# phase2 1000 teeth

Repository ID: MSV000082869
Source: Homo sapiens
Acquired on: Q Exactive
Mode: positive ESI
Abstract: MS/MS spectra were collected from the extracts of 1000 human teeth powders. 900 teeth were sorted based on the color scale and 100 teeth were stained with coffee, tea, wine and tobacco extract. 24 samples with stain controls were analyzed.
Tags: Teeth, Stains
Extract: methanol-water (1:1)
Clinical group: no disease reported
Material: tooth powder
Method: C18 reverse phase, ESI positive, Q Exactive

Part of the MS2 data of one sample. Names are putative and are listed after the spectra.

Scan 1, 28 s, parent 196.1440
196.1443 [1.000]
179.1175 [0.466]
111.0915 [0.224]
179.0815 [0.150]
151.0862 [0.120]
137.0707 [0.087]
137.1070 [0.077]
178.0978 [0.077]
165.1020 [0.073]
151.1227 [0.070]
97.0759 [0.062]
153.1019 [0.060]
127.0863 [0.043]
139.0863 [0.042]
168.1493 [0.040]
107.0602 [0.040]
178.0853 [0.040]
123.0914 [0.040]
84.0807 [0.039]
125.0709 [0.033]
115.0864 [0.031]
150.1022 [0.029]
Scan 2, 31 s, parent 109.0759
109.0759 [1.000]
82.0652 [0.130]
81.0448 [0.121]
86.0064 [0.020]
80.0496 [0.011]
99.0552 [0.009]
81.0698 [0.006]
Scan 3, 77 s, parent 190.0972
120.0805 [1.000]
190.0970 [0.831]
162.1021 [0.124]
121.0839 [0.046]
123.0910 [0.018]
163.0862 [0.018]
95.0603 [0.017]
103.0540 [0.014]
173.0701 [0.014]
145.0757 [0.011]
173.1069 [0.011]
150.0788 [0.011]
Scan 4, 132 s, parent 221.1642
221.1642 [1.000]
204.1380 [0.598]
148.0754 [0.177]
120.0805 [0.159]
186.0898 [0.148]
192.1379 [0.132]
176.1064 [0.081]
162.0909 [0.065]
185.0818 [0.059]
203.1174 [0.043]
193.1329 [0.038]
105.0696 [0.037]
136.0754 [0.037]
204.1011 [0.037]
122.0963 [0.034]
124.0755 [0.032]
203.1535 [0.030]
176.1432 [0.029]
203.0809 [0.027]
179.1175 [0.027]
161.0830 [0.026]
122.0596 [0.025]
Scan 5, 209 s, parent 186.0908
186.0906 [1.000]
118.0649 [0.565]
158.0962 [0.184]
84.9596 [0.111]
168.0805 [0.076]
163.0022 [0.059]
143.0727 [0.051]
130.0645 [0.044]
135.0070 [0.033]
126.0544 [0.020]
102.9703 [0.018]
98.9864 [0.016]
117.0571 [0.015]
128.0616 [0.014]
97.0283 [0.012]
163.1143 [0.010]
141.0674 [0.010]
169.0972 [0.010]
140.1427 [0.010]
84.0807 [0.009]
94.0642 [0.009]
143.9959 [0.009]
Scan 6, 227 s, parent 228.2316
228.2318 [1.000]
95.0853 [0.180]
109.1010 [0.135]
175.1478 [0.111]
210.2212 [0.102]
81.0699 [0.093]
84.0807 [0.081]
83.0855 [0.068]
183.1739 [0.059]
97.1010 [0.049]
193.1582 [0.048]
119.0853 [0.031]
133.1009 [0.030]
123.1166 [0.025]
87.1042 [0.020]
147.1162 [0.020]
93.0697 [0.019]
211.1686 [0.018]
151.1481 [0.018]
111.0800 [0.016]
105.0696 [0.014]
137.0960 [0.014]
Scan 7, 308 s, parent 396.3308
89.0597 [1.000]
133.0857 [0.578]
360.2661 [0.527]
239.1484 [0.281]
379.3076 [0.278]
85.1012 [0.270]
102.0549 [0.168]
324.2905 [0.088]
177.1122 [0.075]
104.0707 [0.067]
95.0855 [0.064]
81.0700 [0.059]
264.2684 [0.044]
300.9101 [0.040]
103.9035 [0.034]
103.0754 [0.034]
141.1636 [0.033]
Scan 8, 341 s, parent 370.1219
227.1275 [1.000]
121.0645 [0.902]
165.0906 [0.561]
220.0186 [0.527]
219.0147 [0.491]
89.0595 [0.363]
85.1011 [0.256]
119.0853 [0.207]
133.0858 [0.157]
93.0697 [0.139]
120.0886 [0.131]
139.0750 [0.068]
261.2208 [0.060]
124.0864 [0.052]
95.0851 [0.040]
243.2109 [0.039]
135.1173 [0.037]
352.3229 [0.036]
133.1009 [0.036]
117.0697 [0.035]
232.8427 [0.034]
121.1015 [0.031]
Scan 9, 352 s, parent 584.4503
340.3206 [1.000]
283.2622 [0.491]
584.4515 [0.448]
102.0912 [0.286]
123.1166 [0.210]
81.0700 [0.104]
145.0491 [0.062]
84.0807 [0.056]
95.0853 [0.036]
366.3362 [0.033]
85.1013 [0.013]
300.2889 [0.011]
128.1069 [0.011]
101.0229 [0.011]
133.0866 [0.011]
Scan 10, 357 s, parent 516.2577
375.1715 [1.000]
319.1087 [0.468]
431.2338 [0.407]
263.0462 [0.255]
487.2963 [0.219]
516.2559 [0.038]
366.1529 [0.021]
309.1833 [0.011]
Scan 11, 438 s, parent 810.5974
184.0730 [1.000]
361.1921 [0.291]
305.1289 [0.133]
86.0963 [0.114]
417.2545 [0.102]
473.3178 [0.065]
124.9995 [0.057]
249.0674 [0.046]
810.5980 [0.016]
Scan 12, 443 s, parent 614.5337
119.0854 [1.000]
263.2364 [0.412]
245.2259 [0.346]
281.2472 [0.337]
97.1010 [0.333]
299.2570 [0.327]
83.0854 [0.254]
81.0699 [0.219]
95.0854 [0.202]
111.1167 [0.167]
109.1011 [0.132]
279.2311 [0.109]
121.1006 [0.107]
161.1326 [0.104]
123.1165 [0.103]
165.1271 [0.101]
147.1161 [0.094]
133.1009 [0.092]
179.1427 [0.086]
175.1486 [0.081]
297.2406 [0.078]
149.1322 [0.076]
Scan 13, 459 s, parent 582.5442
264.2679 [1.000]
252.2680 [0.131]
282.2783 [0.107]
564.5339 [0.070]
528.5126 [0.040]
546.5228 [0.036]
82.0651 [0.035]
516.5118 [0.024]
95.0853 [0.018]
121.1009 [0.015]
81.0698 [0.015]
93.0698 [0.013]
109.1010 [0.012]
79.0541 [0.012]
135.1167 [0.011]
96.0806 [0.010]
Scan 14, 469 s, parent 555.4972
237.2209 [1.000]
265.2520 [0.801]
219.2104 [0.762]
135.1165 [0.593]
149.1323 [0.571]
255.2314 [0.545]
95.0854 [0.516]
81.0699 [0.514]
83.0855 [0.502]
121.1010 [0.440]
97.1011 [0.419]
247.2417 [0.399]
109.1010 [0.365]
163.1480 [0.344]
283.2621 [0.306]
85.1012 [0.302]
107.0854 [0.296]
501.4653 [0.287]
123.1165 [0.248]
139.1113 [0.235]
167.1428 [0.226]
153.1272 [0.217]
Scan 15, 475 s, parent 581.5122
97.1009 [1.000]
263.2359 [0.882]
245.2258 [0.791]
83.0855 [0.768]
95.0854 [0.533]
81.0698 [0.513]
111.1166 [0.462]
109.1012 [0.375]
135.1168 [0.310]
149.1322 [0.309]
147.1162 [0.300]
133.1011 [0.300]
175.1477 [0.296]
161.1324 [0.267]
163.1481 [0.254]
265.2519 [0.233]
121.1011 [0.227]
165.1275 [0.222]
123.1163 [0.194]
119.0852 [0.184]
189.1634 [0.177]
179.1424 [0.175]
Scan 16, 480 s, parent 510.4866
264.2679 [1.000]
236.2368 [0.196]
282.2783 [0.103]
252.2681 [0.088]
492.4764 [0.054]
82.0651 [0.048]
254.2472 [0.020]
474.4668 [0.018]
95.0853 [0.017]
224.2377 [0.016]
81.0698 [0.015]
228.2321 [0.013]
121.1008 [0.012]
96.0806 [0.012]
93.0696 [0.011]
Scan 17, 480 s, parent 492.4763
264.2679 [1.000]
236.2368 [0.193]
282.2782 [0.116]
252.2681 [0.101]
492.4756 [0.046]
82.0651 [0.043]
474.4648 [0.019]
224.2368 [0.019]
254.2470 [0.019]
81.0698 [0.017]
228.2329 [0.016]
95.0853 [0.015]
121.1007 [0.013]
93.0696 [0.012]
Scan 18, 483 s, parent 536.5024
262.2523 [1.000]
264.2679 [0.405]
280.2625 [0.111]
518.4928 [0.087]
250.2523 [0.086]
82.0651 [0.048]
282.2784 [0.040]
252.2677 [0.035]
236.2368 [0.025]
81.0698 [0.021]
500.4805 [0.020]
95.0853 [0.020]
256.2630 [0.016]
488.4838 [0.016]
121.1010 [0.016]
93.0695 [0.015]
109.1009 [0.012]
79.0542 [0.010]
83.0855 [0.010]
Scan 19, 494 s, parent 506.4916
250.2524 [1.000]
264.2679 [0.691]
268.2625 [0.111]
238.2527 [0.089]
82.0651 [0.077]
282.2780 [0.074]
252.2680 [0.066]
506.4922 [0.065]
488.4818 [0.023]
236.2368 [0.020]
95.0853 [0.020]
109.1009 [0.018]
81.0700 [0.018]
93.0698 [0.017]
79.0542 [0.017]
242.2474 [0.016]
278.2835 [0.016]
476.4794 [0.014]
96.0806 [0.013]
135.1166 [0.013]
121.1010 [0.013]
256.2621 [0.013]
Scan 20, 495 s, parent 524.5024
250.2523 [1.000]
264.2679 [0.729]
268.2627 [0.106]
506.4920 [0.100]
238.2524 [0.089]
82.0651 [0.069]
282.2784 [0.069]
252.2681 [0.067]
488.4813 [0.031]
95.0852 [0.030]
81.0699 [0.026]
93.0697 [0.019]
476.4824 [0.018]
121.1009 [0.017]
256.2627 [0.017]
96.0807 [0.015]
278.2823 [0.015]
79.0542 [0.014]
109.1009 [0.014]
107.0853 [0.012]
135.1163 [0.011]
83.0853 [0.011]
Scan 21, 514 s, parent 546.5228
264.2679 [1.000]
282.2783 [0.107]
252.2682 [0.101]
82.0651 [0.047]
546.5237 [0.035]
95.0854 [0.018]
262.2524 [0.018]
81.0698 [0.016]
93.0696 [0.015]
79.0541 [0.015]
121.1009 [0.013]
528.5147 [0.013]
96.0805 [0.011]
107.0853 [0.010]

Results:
1 (196.1440): Ion formula C10H18N3O+; adduct and structure open.
Annotated peaks: 196.1443 C10H18N3O+ (precursor); 179.1175 C10H15N2O+ (loss of NH3); 168.1493 C9H18N3+ (loss of CO); 165.1020 C9H13N2O+ (loss of CH5N); 153.1019 C8H13N2O+ (loss of C2H5N); 151.1227 C9H15N2+ (loss of CH3NO); 151.0862 C8H11N2O+ (loss of C2H7N); 150.1022 C8H12N3+ (loss of C2H6O); 139.0863 C7H11N2O+ (loss of C3H7N); 137.1070 C8H13N2+ (loss of C2H5NO); 137.0707 C7H9N2O+ (loss of C3H9N); 127.0863 C6H11N2O+ (loss of C4H7N); 125.0709 C6H9N2O+ (loss of C4H9N); 123.0914 C7H11N2+ (loss of C3H7NO); 115.0864 C5H11N2O+ (loss of C5H7N); 111.0915 C6H11N2+ (loss of C4H7NO); 107.0602 C6H7N2+ (loss of C4H11NO); 97.0759 C5H9N2+ (loss of C5H9NO); 84.0807 C5H10N+
2 (109.0759): Ion formula C6H9N2+; adduct and structure open. Confidence 1.00.
Annotated peaks: 109.0759 C6H9N2+ (precursor); 82.0652 C5H8N+ (loss of HCN); 81.0448 C4H5N2+ (loss of C2H4); 80.0496 C5H6N+ (loss of CH3N)
3 (190.0972): Ion C10H12N3O+, likely [M+H]+ of C10H11N3O; structure open. Confidence 0.97.
Chance of each structure for C10H11N3O [M+H]+: 2-amino-4-benzyl-1,4-dihydroimidazol-5-one, NC1=NC(Cc2ccccc2)C(=O)N1 13%; other 87%
Annotated peaks: 190.0970 C10H12N3O+ (precursor); 162.1021 C9H12N3+ (loss of CO); 120.0805 C8H10N+ (loss of C2H2N2O)
4 (221.1642): Ion C13H21N2O+, likely [M+H]+ of C13H20N2O; structure open. Confidence 0.88.
Annotated peaks: 221.1642 C13H21N2O+ (precursor); 204.1380 C13H18NO+ (loss of NH3); 203.1535 C13H19N2+ (loss of H2O); 193.1329 C11H17N2O+ (loss of C2H4); 192.1379 C12H18NO+ (loss of CH3N); 179.1175 C10H15N2O+ (loss of C3H6); 176.1432 C12H18N+ (loss of CH3NO); 176.1064 C11H14NO+ (loss of C2H7N); 162.0909 C10H12NO+ (loss of C3H9N); 148.0754 C9H10NO+ (loss of C4H11N); 136.0754 C8H10NO+ (loss of C5H11N); 124.0755 C7H10NO+ (loss of C6H11N); 122.0963 C8H12N+ (loss of C5H9NO); 122.0596 C7H8NO+ (loss of C6H13N); 120.0805 C8H10N+; 105.0696 C8H9+
5 (186.0908): Ion formula C12H12NO+; adduct and structure open.
Chance of each structure for C12H11NO [M+H]+: N-(2-ethynylphenyl)cyclopropanecarboxamide, C#Cc1ccccc1NC(=O)C1CC1 16%; N-(2-ethynylphenyl)but-2-enamide, C#Cc1ccccc1NC(=O)C=CC 9%; other 75%
Annotated peaks: 186.0906 C12H12NO+ (precursor); 168.0805 C12H10N+ (loss of H2O); 158.0962 C11H12N+ (loss of CO); 130.0645 C9H8N+ (loss of C3H4O); 118.0649 C8H8N+ (loss of C4H4O)
6 (228.2316): Ion C14H30NO+, likely [M+H]+ of C14H29NO; structure open. Confidence 0.92.
Chance of each structure for C14H29NO [M+H]+: 2-aminotetradec-3-en-1-ol, CCCCCCCCCCC=CC(N)CO 26%; other 74%
Annotated peaks: 228.2318 C14H30NO+ (precursor); 210.2212 C14H28N+ (loss of H2O); 183.1739 C12H23O+ (loss of C2H7N); 151.1481 C11H19+ (loss of C3H11NO); 123.1166 C9H15+; 111.0800 C7H11O+; 109.1010 C8H13+; 97.1010 C7H13+; 95.0853 C7H11+; 93.0697 C7H9+; 84.0807 C5H10N+; 83.0855 C6H11+; 81.0699 C6H9+
7 (396.3308): Ion C20H46NO6+, likely [M+NH4]+ of C20H42O6; structure open. Class: Organooxygen compounds. Confidence 0.93.
Chance of each structure for C20H42O6 [M+NH4]+: 2-[2-[2-[2-(2-decoxyethoxy)ethoxy]ethoxy]ethoxy]ethanol, CCCCCCCCCCOCCOCCOCCOCCOCCO 45%; CCCCCCC(C)CCOCCOCCOCCOCCOCCO 7%; CCC(C)CCCCCCOCCOCCOCCOCCOCCO 6%; CC(C)CCCC(C)CCOCCOCCOCCOCCOCCO 5%; CC(C)CCCCCCCOCCOCCOCCOCCOCCO 3%; other 34%
Annotated peaks: 324.2905 C20H38NO2+ (loss of H8O4); 264.2684 C18H34N+; 239.1484 C10H23O6+; 177.1122 C8H17O4+; 133.0857 C6H13O3+; 95.0855 C7H11+; 89.0597 C4H9O2+; 85.1012 C6H13+; 81.0700 C6H9+
8 (370.1219): Best formula C16H20FN3O4S as [M+H]+; not identified further.
Annotated peaks: 227.1275 C12H19O4+; 220.0186 C6H7FN3O3S+; 219.0147 C11H6FNOS+•; 165.0906 C10H13O2+; 139.0750 C8H11O2+; 124.0864 C6H10N3+; 121.0645 C8H9O+; 119.0853 C9H11+; 93.0697 C7H9+; 85.1011 C6H13+
9 (584.4503): Ion formula C33H62NO7+; adduct and structure open. Class: Fatty Acyls.
Annotated peaks: 584.4515 C33H62NO7+ (precursor); 340.3206 C21H42NO2+; 283.2622 C18H35O2+; 145.0491 C6H9O4+; 123.1166 C9H15+; 102.0912 C5H12NO+; 84.0807 C5H10N+; 81.0700 C6H9+
10 (516.2577): No annotation.
11 (810.5974): Fragments are those of a phosphatidylcholine. Mass fits PC 38:4, C46H84NO8P, as [M+H]+.
Annotated peaks: 810.5980 C46H85NO8P+ (precursor); 417.2545 C25H38O3P+; 361.1921 C21H30O3P+; 305.1289 C17H22O3P+; 249.0674 C13H14O3P+; 184.0730 C5H15NO4P+; 124.9995 C2H6O4P+; 86.0963 C5H12N+
12 (614.5337): Tentative composition C36H72NO6+. This ion alone may not settle the call.
Annotated peaks: 299.2570 C18H35O3+; 297.2406 C18H33O3+; 281.2472 C18H33O2+; 279.2311 C18H31O2+; 263.2364 C18H31O+; 245.2259 C18H29+; 179.1427 C12H19O+; 175.1486 C13H19+; 165.1271 C11H17O+; 161.1326 C12H17+; 149.1322 C11H17+; 147.1161 C11H15+; 133.1009 C10H13+; 123.1165 C9H15+; 121.1006 C9H13+; 119.0854 C9H11+; 111.1167 C8H15+; 109.1011 C8H13+; 97.1010 C7H13+; 95.0854 C7H11+; 83.0854 C6H11+; 81.0699 C6H9+
13 (582.5442): Lipid Cer 36:1;O3 (C36H71NO4, [M+H]+); chains and positions are not fixed.
Annotated peaks: 564.5339 C36H70NO3+ (loss of H2O); 528.5126 C36H66NO+ (loss of 3 H2O); 282.2783 C18H36NO+; 264.2679 C18H34N+; 252.2680 C17H34N+
14 (555.4972): Ion C34H67O5+, likely [M+H]+ of C34H66O5; structure open. Class: Fatty Acyls.
Annotated peaks: 501.4653 C34H61O2+ (loss of 3 H2O); 283.2621 C18H35O2+; 265.2520 C18H33O+; 255.2314 C16H31O2+; 247.2417 C18H31+; 237.2209 C16H29O+; 219.2104 C16H27+; 167.1428 C11H19O+; 163.1480 C12H19+; 153.1272 C10H17O+; 149.1323 C11H17+; 139.1113 C9H15O+; 135.1165 C10H15+; 123.1165 C9H15+; 121.1010 C9H13+; 109.1010 C8H13+; 107.0854 C8H11+; 97.1011 C7H13+; 95.0854 C7H11+; 85.1012 C6H13+; 83.0855 C6H11+; 81.0699 C6H9+
15 (581.5122): Tentative composition C36H69O5+. Confidence 0.72.
Annotated peaks: 265.2519 C18H33O+; 263.2359 C18H31O+; 245.2258 C18H29+; 189.1634 C14H21+; 179.1424 C12H19O+; 175.1477 C13H19+; 165.1275 C11H17O+; 163.1481 C12H19+; 161.1324 C12H17+; 149.1322 C11H17+; 147.1162 C11H15+; 135.1168 C10H15+; 133.1011 C10H13+; 123.1163 C9H15+; 121.1011 C9H13+; 119.0852 C9H11+; 111.1166 C8H15+; 109.1012 C8H13+; 97.1009 C7H13+; 95.0854 C7H11+; 83.0855 C6H11+; 81.0698 C6H9+
16 (510.4866): ceramide; Cer 18:1;O2/14:0; C32H63NO3; [M+H]+. Double-bond positions are not determined.
Annotated peaks: 492.4764 C32H62NO2+ (loss of H2O); 282.2783 C18H36NO+; 264.2679 C18H34N+; 252.2681 C17H34N+; 236.2368 C16H30N+; 82.0651 C5H8N+
17 (492.4763): Lipid: Cer 18:1;O2/14:0 (C32H63NO3, [M+H-H2O]+). Double-bond positions are not determined.
Annotated peaks: 492.4756 C32H62NO2+ (precursor); 282.2782 C18H36NO+; 264.2679 C18H34N+; 252.2681 C17H34N+; 236.2368 C16H30N+; 82.0651 C5H8N+
18 (536.5024): Lipid: Cer 34:2;O2 (C34H65NO3, [M+H]+). Only the total of carbons and double bonds is known.
Annotated peaks: 518.4928 C34H64NO2+ (loss of H2O); 282.2784 C18H36NO+; 280.2625 C18H34NO+; 264.2679 C18H34N+; 262.2523 C18H32N+; 250.2523 C17H32N+; 82.0651 C5H8N+
19 (506.4916): ceramide; Cer 33:1;O2; C33H65NO3; [M+H-H2O]+. Only the total of carbons and double bonds is known.
Annotated peaks: 506.4922 C33H64NO2+ (precursor); 282.2780 C18H36NO+; 268.2625 C17H34NO+; 264.2679 C18H34N+; 252.2680 C17H34N+; 250.2524 C17H32N+; 238.2527 C16H32N+; 82.0651 C5H8N+
20 (524.5024): Fragments are those of a ceramide. Mass fits Cer 33:1;O2, C33H65NO3, as [M+H]+.
Annotated peaks: 506.4920 C33H64NO2+ (loss of H2O); 282.2784 C18H36NO+; 268.2627 C17H34NO+; 264.2679 C18H34N+; 252.2681 C17H34N+; 250.2523 C17H32N+; 238.2524 C16H32N+; 82.0651 C5H8N+
21 (546.5228): [M+H-H2O]+ of Cer 18:1;O2/18:1, C36H69NO3 (rule-based lipid annotation). Double-bond positions are not determined.
Annotated peaks: 546.5237 C36H68NO2+ (precursor); 282.2783 C18H36NO+; 264.2679 C18H34N+; 252.2682 C17H34N+; 82.0651 C5H8N+
